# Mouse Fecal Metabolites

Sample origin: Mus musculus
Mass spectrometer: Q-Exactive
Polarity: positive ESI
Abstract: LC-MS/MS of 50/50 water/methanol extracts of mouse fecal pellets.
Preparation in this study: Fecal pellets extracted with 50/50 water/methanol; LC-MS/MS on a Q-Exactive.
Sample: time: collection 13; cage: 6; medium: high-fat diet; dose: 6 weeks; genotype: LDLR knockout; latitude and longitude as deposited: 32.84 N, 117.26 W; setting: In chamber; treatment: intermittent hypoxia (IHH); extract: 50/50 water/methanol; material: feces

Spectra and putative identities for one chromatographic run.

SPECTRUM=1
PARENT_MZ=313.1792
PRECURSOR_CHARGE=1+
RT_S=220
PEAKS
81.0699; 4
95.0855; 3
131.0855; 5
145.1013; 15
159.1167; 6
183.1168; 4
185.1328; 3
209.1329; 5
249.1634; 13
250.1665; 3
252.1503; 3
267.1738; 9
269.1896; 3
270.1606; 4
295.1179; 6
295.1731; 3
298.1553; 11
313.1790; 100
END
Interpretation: Precursor ion composition C20H25O3+; no structure assigned.
Assigned peaks: 81.0699 = C6H9+; 95.0855 = C7H11+; 131.0855 = C10H11+ loss of C10H14O3; 145.1013 = C11H13+ loss of C9H12O3; 159.1167 = C12H15+ loss of C8H10O3; 183.1168 = C14H15+ loss of C6H10O3; 185.1328 = C14H17+ loss of C6H8O3; 209.1329 = C16H17+ loss of C4H8O3; 249.1634 = C19H21+ loss of CH2O2 + H2O; 252.1503 = C18H20O+•; 267.1738 = C19H23O+ loss of CH2O2; 269.1896 = C19H25O+ loss of CO2; 270.1606 = C18H22O2+•; 298.1553 = C19H22O3+•; 313.1790 = precursor

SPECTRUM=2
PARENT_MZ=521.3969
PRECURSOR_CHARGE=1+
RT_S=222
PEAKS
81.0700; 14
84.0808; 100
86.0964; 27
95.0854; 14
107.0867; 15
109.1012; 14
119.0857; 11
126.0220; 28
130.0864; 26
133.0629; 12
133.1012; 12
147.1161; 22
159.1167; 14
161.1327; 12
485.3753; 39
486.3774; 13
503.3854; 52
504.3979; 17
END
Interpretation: C30H53N2O5+; most likely C30H52N2O5 as [M+H]+. No structure assigned. Likely class: Steroids and steroid derivatives. (p = 0.92).
Assigned peaks: 81.0700 = C6H9+; 84.0808 = C5H10N+; 86.0964 = C5H12N+; 95.0854 = C7H11+; 107.0867 = C8H11+; 109.1012 = C8H13+; 119.0857 = C9H11+; 130.0864 = C6H12NO2+; 133.1012 = C10H13+; 147.1161 = C11H15+; 159.1167 = C12H15+; 161.1327 = C12H17+; 485.3753 = C30H49N2O3+ loss of 2 H2O; 503.3854 = C30H51N2O4+ loss of H2O

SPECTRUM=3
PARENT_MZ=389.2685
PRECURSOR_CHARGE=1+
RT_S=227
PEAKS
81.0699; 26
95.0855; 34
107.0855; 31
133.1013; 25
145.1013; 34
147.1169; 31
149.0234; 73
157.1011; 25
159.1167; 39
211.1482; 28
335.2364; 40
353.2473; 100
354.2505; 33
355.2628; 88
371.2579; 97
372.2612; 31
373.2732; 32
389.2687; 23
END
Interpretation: The ion is C24H37O4+. Likely class: Steroids and steroid derivatives. (p = 1.00).
Assigned peaks: 81.0699 = C6H9+; 95.0855 = C7H11+; 107.0855 = C8H11+; 133.1013 = C10H13+; 145.1013 = C11H13+; 147.1169 = C11H15+; 149.0234 = C8H5O3+; 157.1011 = C12H13+; 159.1167 = C12H15+; 211.1482 = C16H19+ loss of C8H18O4; 335.2364 = C24H31O+ loss of 3 H2O; 353.2473 = C24H33O2+ loss of 2 H2O; 371.2579 = C24H35O3+ loss of H2O; 389.2687 = precursor

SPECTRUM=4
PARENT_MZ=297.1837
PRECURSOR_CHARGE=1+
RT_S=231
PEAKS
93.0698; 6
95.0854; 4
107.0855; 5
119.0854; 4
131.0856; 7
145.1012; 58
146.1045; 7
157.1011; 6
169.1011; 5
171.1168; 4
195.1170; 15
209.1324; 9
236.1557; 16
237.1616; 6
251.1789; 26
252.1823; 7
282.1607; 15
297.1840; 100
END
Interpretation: The ion is C20H25O2+. Likely class: Prenol lipids. (p = 1.00).
Assigned peaks: 93.0698 = C7H9+; 95.0854 = C7H11+; 107.0855 = C8H11+ loss of C12H14O2; 119.0854 = C9H11+ loss of C11H14O2; 131.0856 = C10H11+ loss of C10H14O2; 145.1012 = C11H13+ loss of C9H12O2; 157.1011 = C12H13+ loss of C8H12O2; 169.1011 = C13H13+ loss of C7H12O2; 171.1168 = C13H15+ loss of C7H10O2; 195.1170 = C15H15+ loss of C5H10O2; 209.1324 = C16H17+ loss of C4H8O2; 236.1557 = C18H20+•; 251.1789 = C19H23+ loss of CH2O2; 282.1607 = C19H22O2+•; 297.1840 = precursor

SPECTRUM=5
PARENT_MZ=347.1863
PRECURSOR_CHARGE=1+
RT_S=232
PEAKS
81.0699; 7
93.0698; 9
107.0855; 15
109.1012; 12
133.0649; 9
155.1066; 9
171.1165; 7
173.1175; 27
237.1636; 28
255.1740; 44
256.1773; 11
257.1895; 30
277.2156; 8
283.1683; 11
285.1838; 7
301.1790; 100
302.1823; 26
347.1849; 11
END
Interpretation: The ion is C20H27O5+. (p = 1.00).
Assigned peaks: 81.0699 = C6H9+; 93.0698 = C7H9+; 107.0855 = C8H11+; 109.1012 = C8H13+; 133.0649 = C9H9O+; 155.1066 = C9H15O2+ loss of C11H12O3; 171.1165 = C13H15+ loss of C7H12O5; 173.1175 = C9H17O3+ loss of C11H10O2; 237.1636 = C18H21+ loss of C2H6O5; 255.1740 = C18H23O+ loss of C2H4O4; 257.1895 = C18H25O+ loss of C2H2O4; 283.1683 = C19H23O2+ loss of CH2O2 + H2O; 285.1838 = C19H25O2+ loss of CH2O3; 301.1790 = C19H25O3+ loss of CH2O2; 347.1849 = precursor

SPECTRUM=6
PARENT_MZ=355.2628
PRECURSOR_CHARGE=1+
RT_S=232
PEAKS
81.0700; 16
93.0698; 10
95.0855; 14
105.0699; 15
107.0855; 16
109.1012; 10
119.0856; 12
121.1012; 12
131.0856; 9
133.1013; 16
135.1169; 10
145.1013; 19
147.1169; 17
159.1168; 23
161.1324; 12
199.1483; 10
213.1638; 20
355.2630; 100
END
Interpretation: The ion is C24H35O2+. Likely class: Steroids and steroid derivatives. Possibly formed in the source. (p = 1.00).
Assigned peaks: 81.0700 = C6H9+; 93.0698 = C7H9+; 95.0855 = C7H11+; 105.0699 = C8H9+; 107.0855 = C8H11+; 109.1012 = C8H13+; 119.0856 = C9H11+; 121.1012 = C9H13+; 131.0856 = C10H11+; 133.1013 = C10H13+; 135.1169 = C10H15+; 145.1013 = C11H13+; 147.1169 = C11H15+; 159.1168 = C12H15+ loss of C12H20O2; 161.1324 = C12H17+ loss of C12H18O2; 199.1483 = C15H19+ loss of C9H16O2; 213.1638 = C16H21+ loss of C8H14O2; 355.2630 = precursor

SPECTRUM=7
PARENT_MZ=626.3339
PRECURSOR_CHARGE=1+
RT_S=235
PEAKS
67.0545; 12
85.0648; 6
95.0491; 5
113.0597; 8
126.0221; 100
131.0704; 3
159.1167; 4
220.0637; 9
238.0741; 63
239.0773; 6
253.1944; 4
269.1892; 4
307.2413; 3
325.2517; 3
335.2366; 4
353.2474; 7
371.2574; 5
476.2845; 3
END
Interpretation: Not annotated.

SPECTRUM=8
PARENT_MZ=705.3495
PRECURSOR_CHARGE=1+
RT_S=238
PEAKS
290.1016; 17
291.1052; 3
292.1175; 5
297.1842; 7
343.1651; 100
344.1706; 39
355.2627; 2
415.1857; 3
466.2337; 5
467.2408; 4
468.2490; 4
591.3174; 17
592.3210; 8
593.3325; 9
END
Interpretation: Unassigned.

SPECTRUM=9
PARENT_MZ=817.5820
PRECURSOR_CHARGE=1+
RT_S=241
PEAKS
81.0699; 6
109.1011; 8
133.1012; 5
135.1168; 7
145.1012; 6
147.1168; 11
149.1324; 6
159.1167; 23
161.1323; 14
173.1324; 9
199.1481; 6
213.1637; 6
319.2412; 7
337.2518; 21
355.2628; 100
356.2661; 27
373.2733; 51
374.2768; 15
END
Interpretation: The ion is C48H81O10+. Likely class: Steroids and steroid derivatives. (p = 1.00).
Assigned peaks: 81.0699 = C6H9+; 109.1011 = C8H13+; 133.1012 = C10H13+; 135.1168 = C10H15+; 145.1012 = C11H13+; 147.1168 = C11H15+; 149.1324 = C11H17+; 159.1167 = C12H15+; 161.1323 = C12H17+; 173.1324 = C13H17+; 199.1481 = C15H19+; 213.1637 = C16H21+; 319.2412 = C24H31+; 337.2518 = C24H33O+; 355.2628 = C24H35O2+; 373.2733 = C24H37O3+
Candidates for C24H40O5 [2M+H]+, with the chance of each: Muricholic acid, CC(CCC(=O)O)C1CCC2C3C(O)C(O)C4CC(O)CCC4(C)C3CCC12C, p=0.30; other, p=0.70

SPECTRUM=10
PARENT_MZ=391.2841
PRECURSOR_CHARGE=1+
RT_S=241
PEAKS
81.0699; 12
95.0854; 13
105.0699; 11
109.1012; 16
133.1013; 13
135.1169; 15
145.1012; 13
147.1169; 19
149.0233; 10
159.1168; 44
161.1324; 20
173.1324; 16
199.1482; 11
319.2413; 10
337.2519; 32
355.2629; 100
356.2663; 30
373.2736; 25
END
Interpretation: C24H39O4+; most likely C24H38O4 as [M+H]+. No structure assigned. Likely class: Steroids and steroid derivatives. (p = 0.81).
Assigned peaks: 81.0699 = C6H9+; 95.0854 = C7H11+; 105.0699 = C8H9+; 109.1012 = C8H13+; 133.1013 = C10H13+; 135.1169 = C10H15+; 145.1012 = C11H13+; 147.1169 = C11H15+; 149.0233 = C8H5O3+; 159.1168 = C12H15+; 161.1324 = C12H17+; 173.1324 = C13H17+; 199.1482 = C15H19+ loss of C9H20O4; 319.2413 = C24H31+ loss of H8O4; 337.2519 = C24H33O+ loss of 3 H2O; 355.2629 = C24H35O2+ loss of 2 H2O; 373.2736 = C24H37O3+ loss of H2O
Candidates for C24H38O4 [M+H]+, with the chance of each: 3beta,6beta-Dihydroxychol-4-en-24-oic Acid, CC(CCC(=O)O)C1CCC2C3CC(O)C4=CC(O)CCC4(C)C3CCC12C, p=0.06; 3beta,7beta-Dihydroxychol-5-en-24-oic Acid, CC(CCC(=O)O)C1CCC2C3C(O)C=C4CC(O)CCC4(C)C3CCC12C, p=0.06; other, p=0.88

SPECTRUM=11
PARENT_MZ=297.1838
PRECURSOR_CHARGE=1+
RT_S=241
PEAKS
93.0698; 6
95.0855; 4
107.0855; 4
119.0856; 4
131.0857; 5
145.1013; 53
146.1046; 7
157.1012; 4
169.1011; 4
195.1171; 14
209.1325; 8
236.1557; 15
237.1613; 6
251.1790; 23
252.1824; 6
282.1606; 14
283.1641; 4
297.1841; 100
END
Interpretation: The ion is C20H25O2+. Likely class: Prenol lipids. (p = 1.00).
Assigned peaks: 93.0698 = C7H9+; 95.0855 = C7H11+; 107.0855 = C8H11+ loss of C12H14O2; 119.0856 = C9H11+ loss of C11H14O2; 131.0857 = C10H11+ loss of C10H14O2; 145.1013 = C11H13+ loss of C9H12O2; 157.1012 = C12H13+ loss of C8H12O2; 169.1011 = C13H13+ loss of C7H12O2; 195.1171 = C15H15+ loss of C5H10O2; 209.1325 = C16H17+ loss of C4H8O2; 236.1557 = C18H20+•; 251.1790 = C19H23+ loss of CH2O2; 282.1606 = C19H22O2+•; 297.1841 = precursor

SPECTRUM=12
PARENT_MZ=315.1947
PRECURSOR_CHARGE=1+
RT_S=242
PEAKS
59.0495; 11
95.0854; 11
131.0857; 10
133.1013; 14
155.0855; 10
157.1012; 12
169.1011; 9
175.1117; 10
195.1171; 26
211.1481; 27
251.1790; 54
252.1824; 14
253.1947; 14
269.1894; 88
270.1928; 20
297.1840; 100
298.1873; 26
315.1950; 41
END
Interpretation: The ion is C20H27O3+. Likely class: Prenol lipids. (p = 1.00).
Assigned peaks: 59.0495 = C3H7O+; 95.0854 = C7H11+; 131.0857 = C10H11+ loss of C10H16O3; 133.1013 = C10H13+ loss of C10H14O3; 155.0855 = C12H11+ loss of C8H16O3; 157.1012 = C12H13+ loss of C8H14O3; 169.1011 = C13H13+ loss of C7H14O3; 175.1117 = C12H15O+ loss of C8H12O2; 195.1171 = C15H15+ loss of C5H12O3; 211.1481 = C16H19+ loss of C4H8O3; 251.1790 = C19H23+ loss of CH2O2 + H2O; 253.1947 = C19H25+ loss of CH2O3; 269.1894 = C19H25O+ loss of CH2O2; 297.1840 = C20H25O2+ loss of H2O; 315.1950 = precursor

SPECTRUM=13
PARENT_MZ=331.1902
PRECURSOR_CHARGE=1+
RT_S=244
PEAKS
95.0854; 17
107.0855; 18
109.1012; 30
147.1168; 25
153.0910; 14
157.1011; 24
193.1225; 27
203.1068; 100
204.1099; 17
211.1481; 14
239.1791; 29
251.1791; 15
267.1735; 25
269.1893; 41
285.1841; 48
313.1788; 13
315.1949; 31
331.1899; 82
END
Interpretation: C20H27O4+; most likely C20H26O4 as [M+H]+. No structure assigned. Likely class: Prenol lipids. (p = 0.86).
Assigned peaks: 95.0854 = C7H11+; 107.0855 = C8H11+; 109.1012 = C8H13+; 147.1168 = C11H15+ loss of C9H12O4; 153.0910 = C9H13O2+ loss of C11H14O2; 157.1011 = C12H13+ loss of C8H14O4; 193.1225 = C12H17O2+ loss of C8H10O2; 203.1068 = C13H15O2+ loss of C7H12O2; 211.1481 = C16H19+ loss of C4H8O4; 239.1791 = C18H23+ loss of C2H4O4; 251.1791 = C19H23+ loss of CH4O4; 267.1735 = C19H23O+ loss of CH2O2 + H2O; 269.1893 = C19H25O+ loss of CH2O3; 285.1841 = C19H25O2+ loss of CH2O2; 313.1788 = C20H25O3+ loss of H2O; 331.1899 = precursor
Candidates for C20H26O4 [M+H]+, with the chance of each: CC(C(=O)O)c1ccc2c(c1)CCC1C(C)(C(=O)O)CCCC21C, p=0.11; 15-Hydroxy-7-oxodehydroabietic acid, CC(C)(O)c1ccc2c(c1)C(=O)CC1C(C)(C(=O)O)CCCC21C, p=0.06; other, p=0.83

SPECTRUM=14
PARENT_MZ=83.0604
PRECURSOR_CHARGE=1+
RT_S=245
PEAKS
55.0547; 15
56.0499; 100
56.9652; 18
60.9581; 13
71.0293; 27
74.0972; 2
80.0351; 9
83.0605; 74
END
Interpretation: C4H7N2+; most likely C4H6N2 as [M+H]+. No structure assigned. (p = 0.95).
Assigned peaks: 56.0499 = C3H6N+ loss of HCN; 83.0605 = precursor
Candidates for C4H6N2 [M+H]+, with the chance of each: Fomepizole, Cc1cn[nH]c1, p=0.48; 4-methylimidazole, Cc1cnc[nH]1, p=0.06; other, p=0.46

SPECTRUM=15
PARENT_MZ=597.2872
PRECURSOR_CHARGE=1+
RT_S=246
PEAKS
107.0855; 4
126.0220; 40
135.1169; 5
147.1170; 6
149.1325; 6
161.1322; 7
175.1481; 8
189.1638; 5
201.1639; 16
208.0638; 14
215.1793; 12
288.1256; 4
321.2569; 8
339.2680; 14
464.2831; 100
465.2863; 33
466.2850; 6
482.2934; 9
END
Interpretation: [M+NH4]+ of C26H45NO9S2: Taurochenodeoxycholic acid 3-sulfate, CC(CCC(=O)NCCS(=O)(=O)O)C1CCC2C3C(O)CC4CC(OS(=O)(=O)O)CCC4(C)C3CCC12C, or an isomer much like it. Likely class: Steroids and steroid derivatives. (p = 0.91).
Assigned peaks: 107.0855 = C8H11+; 126.0220 = C2H8NO3S+; 135.1169 = C10H15+; 147.1170 = C11H15+; 149.1325 = C11H17+; 161.1322 = C12H17+; 175.1481 = C13H19+; 189.1638 = C14H21+; 201.1639 = C15H21+; 208.0638 = C7H14NO4S+; 215.1793 = C16H23+; 288.1256 = C13H22NO4S+; 339.2680 = C24H35O+; 482.2934 = C23H48NO5S2+ loss of C3HNO4
Candidates for C26H45NO9S2 [M+NH4]+, with the chance of each: Taurochenodeoxycholic acid 3-sulfate, CC(CCC(=O)NCCS(=O)(=O)O)C1CCC2C3C(O)CC4CC(OS(=O)(=O)O)CCC4(C)C3CCC12C, p=0.38; Taurochenodeoxycholic acid 7-sulfate, CC(CCC(=O)NCCS(=O)(=O)O)C1CCC2C3C(OS(=O)(=O)O)CC4CC(O)CCC4(C)C3CCC12C, p=0.12; taurodeoxycholic acid 3-sulfate, CC(CCC(=O)NCCS(=O)(=O)O)C1CCC2C3CCC4CC(OS(=O)(=O)O)CCC4(C)C3CC(O)C12C, p=0.09; other, p=0.41

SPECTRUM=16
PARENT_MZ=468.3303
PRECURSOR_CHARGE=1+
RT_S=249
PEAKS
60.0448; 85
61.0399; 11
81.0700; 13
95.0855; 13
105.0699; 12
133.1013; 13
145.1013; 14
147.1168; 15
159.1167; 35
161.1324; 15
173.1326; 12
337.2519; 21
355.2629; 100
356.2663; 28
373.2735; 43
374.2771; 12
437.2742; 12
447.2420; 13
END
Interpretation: The ion is C26H46NO6+. Likely class: Steroids and steroid derivatives. (p = 0.91).
Assigned peaks: 81.0700 = C6H9+; 95.0855 = C7H11+; 105.0699 = C8H9+; 133.1013 = C10H13+; 145.1013 = C11H13+; 147.1168 = C11H15+; 159.1167 = C12H15+; 161.1324 = C12H17+; 173.1326 = C13H17+; 337.2519 = C24H33O+ loss of C2H13NO5; 355.2629 = C24H35O2+ loss of C2H11NO4; 373.2735 = C24H37O3+ loss of C2H9NO3

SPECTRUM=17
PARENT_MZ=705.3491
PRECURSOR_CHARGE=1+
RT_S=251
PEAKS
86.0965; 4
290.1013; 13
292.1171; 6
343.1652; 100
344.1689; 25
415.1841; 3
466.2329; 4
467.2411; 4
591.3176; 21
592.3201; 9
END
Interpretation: Unassigned.

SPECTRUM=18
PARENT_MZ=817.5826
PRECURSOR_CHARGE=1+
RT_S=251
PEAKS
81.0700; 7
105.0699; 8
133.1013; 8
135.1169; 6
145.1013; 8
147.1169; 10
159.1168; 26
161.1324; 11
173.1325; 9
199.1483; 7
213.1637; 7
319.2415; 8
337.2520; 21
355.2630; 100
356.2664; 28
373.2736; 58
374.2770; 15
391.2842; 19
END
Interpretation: The ion is C48H81O10+. Likely class: Steroids and steroid derivatives. (p = 1.00).
Assigned peaks: 81.0700 = C6H9+; 105.0699 = C8H9+; 133.1013 = C10H13+; 135.1169 = C10H15+; 145.1013 = C11H13+; 147.1169 = C11H15+; 159.1168 = C12H15+; 161.1324 = C12H17+; 173.1325 = C13H17+; 199.1483 = C15H19+; 213.1637 = C16H21+; 319.2415 = C24H31+; 337.2520 = C24H33O+; 355.2630 = C24H35O2+; 373.2736 = C24H37O3+; 391.2842 = C24H39O4+
Candidates for C24H40O5 [2M+H]+, with the chance of each: Muricholic acid, CC(CCC(=O)O)C1CCC2C3C(O)C(O)C4CC(O)CCC4(C)C3CCC12C, p=0.30; other, p=0.70

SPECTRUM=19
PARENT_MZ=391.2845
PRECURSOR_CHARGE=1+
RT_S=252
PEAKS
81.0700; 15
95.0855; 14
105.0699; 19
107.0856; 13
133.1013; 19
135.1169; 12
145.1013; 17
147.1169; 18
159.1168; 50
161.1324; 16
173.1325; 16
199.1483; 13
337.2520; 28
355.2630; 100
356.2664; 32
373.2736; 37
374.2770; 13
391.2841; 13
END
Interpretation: The ion is C24H39O4+. Likely class: Steroids and steroid derivatives. (p = 1.00).
Assigned peaks: 81.0700 = C6H9+; 95.0855 = C7H11+; 105.0699 = C8H9+; 107.0856 = C8H11+; 133.1013 = C10H13+; 135.1169 = C10H15+; 145.1013 = C11H13+; 147.1169 = C11H15+; 159.1168 = C12H15+; 161.1324 = C12H17+; 173.1325 = C13H17+; 199.1483 = C15H19+ loss of C9H20O4; 337.2520 = C24H33O+ loss of 3 H2O; 355.2630 = C24H35O2+ loss of 2 H2O; 373.2736 = C24H37O3+ loss of H2O; 391.2841 = precursor

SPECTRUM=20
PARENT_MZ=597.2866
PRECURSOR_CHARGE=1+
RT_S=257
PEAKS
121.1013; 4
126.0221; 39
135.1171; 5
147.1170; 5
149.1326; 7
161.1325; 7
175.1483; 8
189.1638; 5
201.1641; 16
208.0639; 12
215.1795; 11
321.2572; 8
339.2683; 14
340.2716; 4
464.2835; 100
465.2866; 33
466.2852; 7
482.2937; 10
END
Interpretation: [M+NH4]+ of C26H45NO9S2: Taurochenodeoxycholic acid 3-sulfate, CC(CCC(=O)NCCS(=O)(=O)O)C1CCC2C3C(O)CC4CC(OS(=O)(=O)O)CCC4(C)C3CCC12C, or an isomer much like it. Likely class: Steroids and steroid derivatives. (p = 0.91).
Assigned peaks: 126.0221 = C2H8NO3S+; 135.1171 = C10H15+; 147.1170 = C11H15+; 149.1326 = C11H17+; 161.1325 = C12H17+; 175.1483 = C13H19+; 189.1638 = C14H21+; 201.1641 = C15H21+; 208.0639 = C7H14NO4S+; 215.1795 = C16H23+; 339.2683 = C24H35O+; 482.2937 = C23H48NO5S2+ loss of C3HNO4
Candidates for C26H45NO9S2 [M+NH4]+, with the chance of each: Taurochenodeoxycholic acid 3-sulfate, CC(CCC(=O)NCCS(=O)(=O)O)C1CCC2C3C(O)CC4CC(OS(=O)(=O)O)CCC4(C)C3CCC12C, p=0.38; Taurochenodeoxycholic acid 7-sulfate, CC(CCC(=O)NCCS(=O)(=O)O)C1CCC2C3C(OS(=O)(=O)O)CC4CC(O)CCC4(C)C3CCC12C, p=0.12; taurodeoxycholic acid 3-sulfate, CC(CCC(=O)NCCS(=O)(=O)O)C1CCC2C3CCC4CC(OS(=O)(=O)O)CCC4(C)C3CC(O)C12C, p=0.09; other, p=0.41

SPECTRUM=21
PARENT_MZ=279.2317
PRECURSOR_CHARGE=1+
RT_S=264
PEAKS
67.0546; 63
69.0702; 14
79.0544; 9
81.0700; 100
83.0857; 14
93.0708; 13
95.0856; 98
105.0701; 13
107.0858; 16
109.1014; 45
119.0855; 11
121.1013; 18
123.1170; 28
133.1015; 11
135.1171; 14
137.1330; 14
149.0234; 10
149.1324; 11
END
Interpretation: The ion is C18H31O2+. Likely class: Fatty Acyls. (p = 1.00).
Assigned peaks: 67.0546 = C5H7+; 69.0702 = C5H9+; 79.0544 = C6H7+; 81.0700 = C6H9+ loss of C12H22O2; 83.0857 = C6H11+ loss of C12H20O2; 93.0708 = C7H9+ loss of C11H22O2; 95.0856 = C7H11+ loss of C11H20O2; 105.0701 = C8H9+ loss of C10H22O2; 107.0858 = C8H11+ loss of C10H20O2; 109.1014 = C8H13+ loss of C10H18O2; 119.0855 = C9H11+ loss of C9H20O2; 121.1013 = C9H13+ loss of C9H18O2; 123.1170 = C9H15+ loss of C9H16O2; 133.1015 = C10H13+ loss of C8H18O2; 135.1171 = C10H15+ loss of C8H16O2; 137.1330 = C10H17+ loss of C8H14O2; 149.1324 = C11H17+ loss of C7H14O2

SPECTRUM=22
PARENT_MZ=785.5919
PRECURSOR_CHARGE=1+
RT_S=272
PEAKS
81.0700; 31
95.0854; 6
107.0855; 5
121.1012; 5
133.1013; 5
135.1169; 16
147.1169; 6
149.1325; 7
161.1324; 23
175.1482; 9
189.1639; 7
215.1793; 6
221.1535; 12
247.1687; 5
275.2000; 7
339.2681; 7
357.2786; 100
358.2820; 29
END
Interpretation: The ion is C48H81O8+. Likely class: Steroids and steroid derivatives. (p = 1.00).
Assigned peaks: 81.0700 = C6H9+; 95.0854 = C7H11+; 107.0855 = C8H11+; 121.1012 = C9H13+; 133.1013 = C10H13+; 135.1169 = C10H15+; 147.1169 = C11H15+; 149.1325 = C11H17+; 161.1324 = C12H17+; 175.1482 = C13H19+; 189.1639 = C14H21+; 215.1793 = C16H23+; 221.1535 = C14H21O2+; 247.1687 = C16H23O2+; 275.2000 = C18H27O2+; 339.2681 = C24H35O+; 357.2786 = C24H37O2+
Candidates for C24H40O4 [2M+H]+, with the chance of each: Hyodeoxycholic acid, CC(CCC(=O)O)C1CCC2C3CC(O)C4CC(O)CCC4(C)C3CCC12C, p=0.30; ChenoDeoxyCholic acid, CC(CCC(=O)O)C1CCC2C3C(O)CC4CC(O)CCC4(C)C3CCC12C, p=0.12; CC(CCC(=O)O)C1CCC2C3CCC4CC(O)CCC4(C)C3C(O)CC12C, p=0.04; other, p=0.54

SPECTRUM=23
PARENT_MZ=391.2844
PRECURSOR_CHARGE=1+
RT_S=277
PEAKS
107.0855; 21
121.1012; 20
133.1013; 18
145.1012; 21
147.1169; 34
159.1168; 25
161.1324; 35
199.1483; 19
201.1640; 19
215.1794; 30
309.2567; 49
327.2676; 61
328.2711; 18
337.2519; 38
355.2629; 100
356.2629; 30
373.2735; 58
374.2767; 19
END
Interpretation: C24H38O4, seen as [M+H]+. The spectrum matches 12-Ketolithocholic acid, CC(CCC(=O)O)C1CCC2C3CCC4CC(O)CCC4(C)C3CC(=O)C12C (MSI level 2). Compound class: Lipids and lipid-like molecules > Steroids and steroid derivatives.
Assigned peaks: 107.0855 = C8H11+; 121.1012 = C9H13+; 133.1013 = C10H13+; 145.1012 = C11H13+; 147.1169 = C11H15+; 159.1168 = C12H15+; 161.1324 = C12H17+; 199.1483 = C15H19+ loss of C9H20O4; 201.1640 = C15H21+ loss of C9H18O4; 215.1794 = C16H23+ loss of C8H16O4; 309.2567 = C23H33+ loss of CH6O4; 327.2676 = C23H35O+ loss of CH2O2 + H2O; 337.2519 = C24H33O+ loss of 3 H2O; 355.2629 = C24H35O2+ loss of 2 H2O; 373.2735 = C24H37O3+ loss of H2O

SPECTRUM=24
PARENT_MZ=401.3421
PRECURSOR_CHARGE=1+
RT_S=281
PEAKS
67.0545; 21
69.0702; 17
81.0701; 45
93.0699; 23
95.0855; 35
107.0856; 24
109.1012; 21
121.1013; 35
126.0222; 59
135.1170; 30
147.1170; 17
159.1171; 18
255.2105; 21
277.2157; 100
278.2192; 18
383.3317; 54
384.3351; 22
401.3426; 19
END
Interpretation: The ion is C27H45O2+. (p = 1.00).
Assigned peaks: 67.0545 = C5H7+; 69.0702 = C5H9+; 81.0701 = C6H9+; 93.0699 = C7H9+; 95.0855 = C7H11+; 107.0856 = C8H11+; 109.1012 = C8H13+; 121.1013 = C9H13+; 135.1170 = C10H15+; 147.1170 = C11H15+; 159.1171 = C12H15+; 255.2105 = C19H27+ loss of C8H18O2; 277.2157 = C18H29O2+ loss of C9H16; 383.3317 = C27H43O+ loss of H2O; 401.3426 = precursor

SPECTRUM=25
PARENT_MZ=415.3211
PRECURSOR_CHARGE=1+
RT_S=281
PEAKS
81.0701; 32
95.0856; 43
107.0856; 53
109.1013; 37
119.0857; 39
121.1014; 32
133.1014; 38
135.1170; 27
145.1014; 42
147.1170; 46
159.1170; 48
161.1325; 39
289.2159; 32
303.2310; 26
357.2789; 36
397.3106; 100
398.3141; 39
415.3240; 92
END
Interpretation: The ion is C27H43O3+. Likely class: Steroids and steroid derivatives. (p = 1.00).
Assigned peaks: 81.0701 = C6H9+; 95.0856 = C7H11+; 107.0856 = C8H11+; 109.1013 = C8H13+; 119.0857 = C9H11+; 121.1014 = C9H13+; 133.1014 = C10H13+; 135.1170 = C10H15+; 145.1014 = C11H13+; 147.1170 = C11H15+; 159.1170 = C12H15+; 161.1325 = C12H17+; 289.2159 = C19H29O2+ loss of C8H14O; 303.2310 = C20H31O2+ loss of C7H12O; 357.2789 = C24H37O2+ loss of C3H6O; 397.3106 = C27H41O2+ loss of H2O; 415.3240 = precursor

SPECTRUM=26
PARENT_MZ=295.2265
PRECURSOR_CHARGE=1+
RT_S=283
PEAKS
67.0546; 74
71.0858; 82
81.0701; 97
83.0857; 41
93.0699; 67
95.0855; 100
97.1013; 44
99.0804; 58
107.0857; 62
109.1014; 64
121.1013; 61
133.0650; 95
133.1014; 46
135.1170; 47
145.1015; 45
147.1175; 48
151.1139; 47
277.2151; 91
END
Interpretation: C18H31O3+; most likely C18H30O3 as [M+H]+. No structure assigned. (p = 0.89).
Assigned peaks: 67.0546 = C5H7+; 71.0858 = C5H11+; 81.0701 = C6H9+; 83.0857 = C6H11+; 93.0699 = C7H9+; 95.0855 = C7H11+; 97.1013 = C7H13+ loss of C11H18O3; 99.0804 = C6H11O+ loss of C12H20O2; 107.0857 = C8H11+ loss of C10H20O3; 109.1014 = C8H13+ loss of C10H18O3; 121.1013 = C9H13+ loss of C9H18O3; 133.0650 = C9H9O+ loss of C9H22O2; 133.1014 = C10H13+ loss of C8H18O3; 135.1170 = C10H15+ loss of C8H16O3; 145.1015 = C11H13+ loss of C7H18O3; 147.1175 = C11H15+ loss of C7H16O3; 277.2151 = C18H29O2+ loss of H2O

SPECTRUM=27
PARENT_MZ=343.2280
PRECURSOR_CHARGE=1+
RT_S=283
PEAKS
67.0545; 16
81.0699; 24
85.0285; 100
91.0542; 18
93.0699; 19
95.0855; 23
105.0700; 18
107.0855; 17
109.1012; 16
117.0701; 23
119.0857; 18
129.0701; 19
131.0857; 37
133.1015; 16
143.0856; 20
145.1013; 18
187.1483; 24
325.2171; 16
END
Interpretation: The ion is C22H31O3+. (p = 1.00).
Assigned peaks: 67.0545 = C5H7+; 81.0699 = C6H9+; 85.0285 = C4H5O2+; 91.0542 = C7H7+; 93.0699 = C7H9+; 95.0855 = C7H11+; 105.0700 = C8H9+; 107.0855 = C8H11+; 109.1012 = C8H13+; 117.0701 = C9H9+; 119.0857 = C9H11+; 129.0701 = C10H9+; 131.0857 = C10H11+; 133.1015 = C10H13+; 143.0856 = C11H11+; 145.1013 = C11H13+ loss of C11H18O3; 187.1483 = C14H19+ loss of C8H12O3; 325.2171 = C22H29O2+ loss of H2O

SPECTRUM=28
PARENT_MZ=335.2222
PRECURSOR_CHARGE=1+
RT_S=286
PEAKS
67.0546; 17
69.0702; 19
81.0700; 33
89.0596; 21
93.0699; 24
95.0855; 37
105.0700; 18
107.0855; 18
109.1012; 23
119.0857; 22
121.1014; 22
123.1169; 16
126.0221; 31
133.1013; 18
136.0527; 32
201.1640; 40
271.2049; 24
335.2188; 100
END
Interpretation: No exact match. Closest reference: Dihydrotestosterone, CC12CCC3C(CCC4CC(=O)CCC43C)C1CCC2O ([M+H]+ 291.2319), shifted by +43.9898 (+CO2). Formula C20H30O4, [M+H]+. The scaffold is a hypothesis.
Assigned peaks: 67.0546 = C5H7+; 69.0702 = C5H9+; 81.0700 = C6H9+; 93.0699 = C7H9+; 95.0855 = C7H11+; 105.0700 = C8H9+; 107.0855 = C8H11+; 109.1012 = C8H13+; 119.0857 = C9H11+; 121.1014 = C9H13+; 123.1169 = C9H15+; 133.1013 = C10H13+; 201.1640 = C15H21+ loss of C5H10O4; 335.2188 = precursor

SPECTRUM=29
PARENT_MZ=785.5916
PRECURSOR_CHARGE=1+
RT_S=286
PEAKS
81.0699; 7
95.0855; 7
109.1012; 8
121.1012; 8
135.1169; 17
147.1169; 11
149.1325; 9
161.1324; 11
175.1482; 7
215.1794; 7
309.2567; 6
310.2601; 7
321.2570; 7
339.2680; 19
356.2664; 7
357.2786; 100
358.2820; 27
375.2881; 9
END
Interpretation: The ion is C48H81O8+. Likely class: Steroids and steroid derivatives. (p = 1.00).
Assigned peaks: 81.0699 = C6H9+; 95.0855 = C7H11+; 109.1012 = C8H13+; 121.1012 = C9H13+; 135.1169 = C10H15+; 147.1169 = C11H15+; 149.1325 = C11H17+; 161.1324 = C12H17+; 175.1482 = C13H19+; 215.1794 = C16H23+; 309.2567 = C23H33+; 321.2570 = C24H33+; 339.2680 = C24H35O+; 357.2786 = C24H37O2+; 375.2881 = C24H39O3+
Candidates for C24H40O4 [2M+H]+, with the chance of each: Deoxycholic acid, CC(CCC(=O)O)C1CCC2C3CCC4CC(O)CCC4(C)C3CC(O)C12C, p=0.30; ChenoDeoxyCholic acid, CC(CCC(=O)O)C1CCC2C3C(O)CC4CC(O)CCC4(C)C3CCC12C, p=0.13; Hyodeoxycholic acid, CC(CCC(=O)O)C1CCC2C3CC(O)C4CC(O)CCC4(C)C3CCC12C, p=0.05; CC(CCC(=O)O)C1CCC2C3CCC4CC(O)CCC4(C)C3C(O)CC12C, p=0.04; 1beta,3alpha-Dihydroxy-5beta-cholan-24-oic Acid, CC(CCC(=O)O)C1CCC2C3CCC4CC(O)CC(O)C4(C)C3CCC12C, p=0.03; other, p=0.45
